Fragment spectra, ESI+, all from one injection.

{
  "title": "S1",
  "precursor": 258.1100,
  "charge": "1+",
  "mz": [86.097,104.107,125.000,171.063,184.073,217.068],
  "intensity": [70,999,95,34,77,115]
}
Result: Ion formula C8H21NO6P+; adduct and structure open. (p = 1.00). Elutes at 0.6 min.
Peak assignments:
- 86.097 C5H12N+
- 104.107 C5H14NO+
- 125.000 C2H6O4P+
- 184.073 C5H15NO4P+

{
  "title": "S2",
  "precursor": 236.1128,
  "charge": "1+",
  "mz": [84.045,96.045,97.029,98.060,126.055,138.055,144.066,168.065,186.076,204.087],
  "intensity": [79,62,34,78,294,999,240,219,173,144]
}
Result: Neutral formula C9H17NO6 ([M+H]+); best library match Methyl 2-acetamido-2-deoxy-beta-D-glucopyranoside, SMILES COC1OC(CO)C(O)C(O)C1NC(C)=O. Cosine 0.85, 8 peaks. Elutes at 0.9 min.
Peak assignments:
- 84.045 C4H6NO+
- 96.045 C5H6NO+
- 126.055 C6H8NO2+
- 138.055 C7H8NO2+
- 144.066 C6H10NO3+
- 168.065 C8H10NO3+
- 186.076 C8H12NO4+
- 204.087 C8H14NO5+ HexNAc oxonium

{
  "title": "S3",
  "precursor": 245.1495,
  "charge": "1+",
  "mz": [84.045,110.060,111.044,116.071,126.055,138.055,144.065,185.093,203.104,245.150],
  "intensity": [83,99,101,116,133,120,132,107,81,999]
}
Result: Ion formula C11H21N2O4+; adduct and structure open. (p = 0.99). Elutes at 0.9 min.
Peak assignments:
- 84.045 C4H6NO+
- 110.060 C6H8NO+
- 111.044 C6H7O2+
- 116.071 C5H10NO2+
- 126.055 C6H8NO2+
- 144.065 C6H10NO3+
- 185.093 C8H13N2O3+
- 203.104 C8H15N2O4+
- 245.150 C11H21N2O4+ precursor

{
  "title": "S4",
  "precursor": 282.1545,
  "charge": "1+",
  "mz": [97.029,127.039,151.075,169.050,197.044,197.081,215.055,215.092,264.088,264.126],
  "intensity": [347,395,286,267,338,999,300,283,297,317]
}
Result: Ion formula C11H24NO7+; adduct and structure open. This ion alone may not settle the call. (p = 0.93). Elutes at 1.3 min.
Peak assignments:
- 97.029 C5H5O2+
- 127.039 C6H7O3+
- 151.075 C9H11O2+
- 169.050 C8H9O4+
- 197.081 C10H13O4+
- 215.092 C10H15O5+

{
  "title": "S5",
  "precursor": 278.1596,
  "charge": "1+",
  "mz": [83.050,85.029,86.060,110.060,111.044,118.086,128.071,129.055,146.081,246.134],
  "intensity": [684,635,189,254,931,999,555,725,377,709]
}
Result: acylcarnitine; CAR 5:0;O2; C12H23NO6; [M+H]+. Elutes at 1.5 min.
Peak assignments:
- 83.050 C5H7O+
- 85.029 C4H5O2+
- 86.060 C4H8NO+
- 110.060 C6H8NO+
- 111.044 C6H7O2+
- 118.086 C5H12NO2+
- 128.071 C6H10NO2+
- 129.055 C6H9O3+
- 146.081 C6H12NO3+
- 246.134 C11H20NO5+

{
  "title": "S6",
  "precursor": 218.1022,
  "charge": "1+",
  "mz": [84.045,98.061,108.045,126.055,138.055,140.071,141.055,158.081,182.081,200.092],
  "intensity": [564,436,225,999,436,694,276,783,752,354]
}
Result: Level 3: related to the [M+H-H2O]+ ion of N-Acetyl-D-Mannosamine, CC(=O)NC(C=O)C(O)C(O)C(O)CO, with +CH2 (+14.0157 Da). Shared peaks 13, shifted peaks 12. Ion formula C9H16NO5+. The scaffold is a hypothesis. Elutes at 1.6 min.
Peak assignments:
- 84.045 C4H6NO+
- 98.061 C5H8NO+
- 108.045 C6H6NO+
- 126.055 C6H8NO2+
- 138.055 C7H8NO2+
- 140.071 C7H10NO2+
- 141.055 C7H9O3+
- 158.081 C7H12NO3+
- 182.081 C9H12NO3+
- 200.092 C9H14NO4+

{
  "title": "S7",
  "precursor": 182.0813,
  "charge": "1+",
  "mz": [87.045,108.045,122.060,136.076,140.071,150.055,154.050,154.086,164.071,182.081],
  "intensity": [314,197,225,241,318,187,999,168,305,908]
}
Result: Ion formula C9H12NO3+; adduct and structure open. (p = 1.00). Elutes at 1.7 min.
Peak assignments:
- 87.045 C4H7O2+
- 108.045 C6H6NO+
- 122.060 C7H8NO+
- 136.076 C8H10NO+
- 140.071 C7H10NO2+
- 150.055 C8H8NO2+
- 154.050 C7H8NO3+
- 154.086 C8H12NO2+
- 164.071 C9H10NO2+
- 182.081 C9H12NO3+ precursor

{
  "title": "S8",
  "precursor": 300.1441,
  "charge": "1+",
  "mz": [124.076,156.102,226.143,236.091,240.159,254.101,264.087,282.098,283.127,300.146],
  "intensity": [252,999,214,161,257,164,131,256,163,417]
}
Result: Ion formula C14H22NO6+; adduct and structure open. (p = 1.00). Elutes at 2.1 min.
Peak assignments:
- 124.076 C7H10NO+
- 156.102 C8H14NO2+
- 226.143 C12H20NO3+
- 300.146 C14H22NO6+ precursor

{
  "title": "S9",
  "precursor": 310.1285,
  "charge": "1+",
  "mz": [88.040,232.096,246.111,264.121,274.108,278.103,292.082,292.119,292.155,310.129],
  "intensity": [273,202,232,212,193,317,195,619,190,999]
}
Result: Likely formula C15H19NO6 ([M+H]+, ion C15H20NO6+). (p = 0.92). Elutes at 3.2 min.
Peak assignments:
- 88.040 C3H6NO2+
- 274.108 C15H16NO4+
- 278.103 C14H16NO5+
- 292.119 C15H18NO5+
- 310.129 C15H20NO6+ precursor

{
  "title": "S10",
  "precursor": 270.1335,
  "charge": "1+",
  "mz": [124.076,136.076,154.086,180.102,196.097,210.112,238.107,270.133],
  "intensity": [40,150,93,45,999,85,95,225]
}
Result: Ion formula C13H20NO5+; adduct and structure open. (p = 1.00). Elutes at 5.3 min.
Peak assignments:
- 124.076 C7H10NO+
- 136.076 C8H10NO+
- 154.086 C8H12NO2+
- 180.102 C10H14NO2+
- 196.097 C10H14NO3+
- 210.112 C11H16NO3+
- 238.107 C12H16NO4+
- 270.133 C13H20NO5+ precursor

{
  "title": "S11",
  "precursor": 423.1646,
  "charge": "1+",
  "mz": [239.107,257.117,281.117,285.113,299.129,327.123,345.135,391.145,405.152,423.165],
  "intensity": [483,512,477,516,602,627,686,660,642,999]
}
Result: Ion formula C21H27O9+; adduct and structure open. (p = 1.00). Elutes at 5.5 min.
Peak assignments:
- 239.107 C16H15O2+
- 257.117 C16H17O3+
- 281.117 C18H17O3+
- 285.113 C17H17O4+
- 299.129 C18H19O4+
- 327.123 C19H19O5+
- 345.135 C19H21O6+
- 423.165 C21H27O9+ precursor

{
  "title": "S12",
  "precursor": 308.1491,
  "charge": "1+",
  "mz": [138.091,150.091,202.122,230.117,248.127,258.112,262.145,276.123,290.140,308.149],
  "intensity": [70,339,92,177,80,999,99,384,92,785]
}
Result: Likely formula C16H21NO5 ([M+H]+, ion C16H22NO5+). (p = 0.91). Elutes at 5.7 min.
Peak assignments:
- 138.091 C8H12NO+
- 150.091 C9H12NO+
- 230.117 C14H16NO2+
- 258.112 C15H16NO3+
- 262.145 C15H20NO3+
- 276.123 C15H18NO4+
- 290.140 C16H20NO4+
- 308.149 C16H22NO5+ precursor

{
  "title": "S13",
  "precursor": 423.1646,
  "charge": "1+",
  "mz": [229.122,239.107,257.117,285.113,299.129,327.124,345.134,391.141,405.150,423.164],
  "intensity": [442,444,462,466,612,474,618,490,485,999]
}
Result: Likely formula C21H26O9 ([M+H]+, ion C21H27O9+). (p = 0.92). Elutes at 6.1 min.
Peak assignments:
- 239.107 C16H15O2+
- 285.113 C17H17O4+
- 299.129 C18H19O4+
- 327.124 C19H19O5+
- 345.134 C19H21O6+
- 391.141 C20H23O8+
- 423.164 C21H27O9+ precursor

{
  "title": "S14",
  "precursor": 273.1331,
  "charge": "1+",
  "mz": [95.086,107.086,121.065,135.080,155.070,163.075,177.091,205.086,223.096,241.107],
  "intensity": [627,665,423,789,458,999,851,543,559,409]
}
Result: Likely formula C13H20O6 ([M+H]+, ion C13H21O6+). (p = 0.98). Elutes at 7.1 min.
Peak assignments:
- 95.086 C7H11+
- 107.086 C8H11+
- 121.065 C8H9O+
- 135.080 C9H11O+
- 155.070 C8H11O3+
- 163.075 C10H11O2+
- 177.091 C11H13O2+
- 205.086 C12H13O3+
- 223.096 C12H15O4+
- 241.107 C12H17O5+

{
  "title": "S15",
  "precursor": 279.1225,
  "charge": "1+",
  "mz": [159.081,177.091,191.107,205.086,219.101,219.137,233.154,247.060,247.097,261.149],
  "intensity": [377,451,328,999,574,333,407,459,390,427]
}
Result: Ion formula C15H19O5+; adduct and structure open. (p = 1.00). Elutes at 7.8 min.
Peak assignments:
- 159.081 C11H11O+
- 177.091 C11H13O2+
- 191.107 C12H15O2+
- 205.086 C12H13O3+
- 219.101 C13H15O3+
- 247.097 C14H15O4+

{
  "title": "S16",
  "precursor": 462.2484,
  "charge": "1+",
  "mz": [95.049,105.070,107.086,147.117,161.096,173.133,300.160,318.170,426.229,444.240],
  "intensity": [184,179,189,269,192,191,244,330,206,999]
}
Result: Ion formula C25H36NO7+; adduct and structure open. (p = 0.99). Elutes at 8.9 min.
Peak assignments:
- 95.049 C6H7O+
- 105.070 C8H9+
- 107.086 C8H11+
- 147.117 C11H15+
- 161.096 C11H13O+
- 173.133 C13H17+
- 300.160 C18H22NO3+
- 318.170 C18H24NO4+
- 426.229 C25H32NO5+
- 444.240 C25H34NO6+

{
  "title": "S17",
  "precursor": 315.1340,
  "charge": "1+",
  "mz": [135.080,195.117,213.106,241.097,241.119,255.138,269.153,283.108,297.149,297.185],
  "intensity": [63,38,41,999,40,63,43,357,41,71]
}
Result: Likely formula C17H18N2O4 ([M+H]+, ion C17H19N2O4+). (p = 0.91). Elutes at 9.1 min.
Peak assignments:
- 135.080 C9H11O+
- 241.097 C14H13N2O2+
- 283.108 C16H15N2O3+

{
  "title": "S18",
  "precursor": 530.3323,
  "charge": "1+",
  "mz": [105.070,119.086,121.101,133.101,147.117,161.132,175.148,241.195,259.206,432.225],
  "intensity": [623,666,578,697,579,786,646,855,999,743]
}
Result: Ion formula C27H48NO9+; adduct and structure open. (p = 0.97). Elutes at 9.8 min.
Peak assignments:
- 105.070 C8H9+
- 119.086 C9H11+
- 121.101 C9H13+
- 133.101 C10H13+
- 147.117 C11H15+
- 161.132 C12H17+
- 175.148 C13H19+
- 241.195 C18H25+
- 259.206 C18H27O+
- 432.225 C20H34NO9+

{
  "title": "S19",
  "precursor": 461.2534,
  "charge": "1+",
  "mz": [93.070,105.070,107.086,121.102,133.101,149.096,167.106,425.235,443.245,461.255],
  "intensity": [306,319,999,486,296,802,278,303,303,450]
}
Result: Ion formula C26H37O7+; adduct and structure open. (p = 1.00). Elutes at 9.8 min.
Peak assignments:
- 93.070 C7H9+
- 105.070 C8H9+
- 107.086 C8H11+
- 121.102 C9H13+
- 133.101 C10H13+
- 149.096 C10H13O+
- 167.106 C10H15O2+
- 425.235 C26H33O5+
- 443.245 C26H35O6+
- 461.255 C26H37O7+ precursor

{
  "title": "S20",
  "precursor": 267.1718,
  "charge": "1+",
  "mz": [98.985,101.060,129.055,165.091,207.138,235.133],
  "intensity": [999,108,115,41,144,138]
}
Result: Likely formula C12H27O4P ([M+H]+, ion C12H28O4P+). Class: Organic phosphoric acids and derivatives. (p = 0.99). Elutes at 10.2 min.
Peak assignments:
- 98.985 H4O4P+
Structure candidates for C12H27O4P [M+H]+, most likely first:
- Tributyl phosphate, CCCCOP(=O)(OCCCC)OCCCC: 30%
- Triisobutyl phosphate, CC(C)COP(=O)(OCC(C)C)OCC(C)C: 4%
- tritert-butyl phosphate, CC(C)(C)OP(=O)(OC(C)(C)C)OC(C)(C)C: 3%
- not listed: 63%

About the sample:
Source given for the study: environmental samples
MS platform: Q Exactive
Preparation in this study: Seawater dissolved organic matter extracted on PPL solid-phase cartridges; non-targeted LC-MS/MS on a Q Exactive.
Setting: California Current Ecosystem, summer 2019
Extract: PPL solid-phase extraction
Material: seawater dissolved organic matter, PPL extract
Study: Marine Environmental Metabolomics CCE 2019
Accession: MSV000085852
